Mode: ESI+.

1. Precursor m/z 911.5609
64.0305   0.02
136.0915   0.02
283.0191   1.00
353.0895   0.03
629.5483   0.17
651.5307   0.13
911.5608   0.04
[M+Na]+ of PI 38:3, C47H85O13P. (p = 0.96).
Annotated peaks: 283.0191 C6H13NaO9P+; 911.5608 C47H85NaO13P+ (precursor)

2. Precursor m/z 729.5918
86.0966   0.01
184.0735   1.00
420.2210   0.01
Ion C41H82N2O6P+, likely [M+H]+ of C41H81N2O6P; structure open. Likely class: Sphingolipids. (p = 0.91).
Annotated peaks: 184.0735 C5H15NO4P+

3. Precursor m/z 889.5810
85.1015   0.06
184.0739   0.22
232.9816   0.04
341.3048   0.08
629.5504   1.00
Ion C47H86O13P+, likely [M+H]+ of C47H85O13P; structure open. (p = 0.95).
Annotated peaks: 85.1015 C6H13+; 184.0739 C9H12O4+•; 341.3048 C21H41O3+; 629.5504 C41H73O4+

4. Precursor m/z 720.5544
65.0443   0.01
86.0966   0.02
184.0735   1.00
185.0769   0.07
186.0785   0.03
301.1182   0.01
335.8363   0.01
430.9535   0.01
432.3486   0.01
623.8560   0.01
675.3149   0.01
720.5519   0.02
phosphatidylcholine; PC 31:0; C39H78NO8P; [M+H]+. Sum composition; the individual chains are not resolved.
Annotated peaks: 184.0735 C5H15NO4P+; 720.5519 C39H79NO8P+ (precursor)

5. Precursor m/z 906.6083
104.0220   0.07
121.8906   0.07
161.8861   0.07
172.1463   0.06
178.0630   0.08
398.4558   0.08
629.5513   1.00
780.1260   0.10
PI 38:3, C47H85O13P, [M+NH4]+; phosphatidylinositol by its class-specific fragments. Only the total of carbons and double bonds is known.
Annotated peaks: 178.0630 C6H13NO3P+; 629.5513 C41H73O4+

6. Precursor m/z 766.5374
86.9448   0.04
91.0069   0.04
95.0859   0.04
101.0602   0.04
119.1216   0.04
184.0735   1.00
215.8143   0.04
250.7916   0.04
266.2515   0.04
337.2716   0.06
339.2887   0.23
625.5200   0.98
The ion is C43H77NO8P+. Likely class: Glycerophospholipids. (p = 1.00).
Annotated peaks: 95.0859 C7H11+; 101.0602 C5H9O2+; 184.0735 C5H15NO4P+; 339.2887 C21H39O3+; 625.5200 C41H69O4+

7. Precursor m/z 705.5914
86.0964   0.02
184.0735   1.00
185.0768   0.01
The ion is C39H82N2O6P+. Likely class: Sphingolipids. (p = 1.00).
Annotated peaks: 184.0735 C5H15NO4P+

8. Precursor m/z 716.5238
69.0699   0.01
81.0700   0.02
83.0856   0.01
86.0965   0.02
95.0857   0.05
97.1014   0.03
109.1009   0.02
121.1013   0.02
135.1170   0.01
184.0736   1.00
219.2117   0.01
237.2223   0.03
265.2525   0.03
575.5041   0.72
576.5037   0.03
The ion is C39H75NO8P+. Likely class: Glycerophospholipids. (p = 1.00).
Annotated peaks: 95.0857 C7H11+; 184.0736 C5H15NO4P+; 575.5041 C37H67O4+

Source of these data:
Organism or sample type: Homo sapiens
MS platform: Thermo Q Exactive Orbitrap
This injection: extract: butanol-methanol (1:1); method: positive polarity, reversed-phase C18; strain: LNCaP AI; material: LNCaP AI cells; chromatography: Reversed phase; Acquity CSH C18 (100 x 2.1mm, 1.7um)
Dataset: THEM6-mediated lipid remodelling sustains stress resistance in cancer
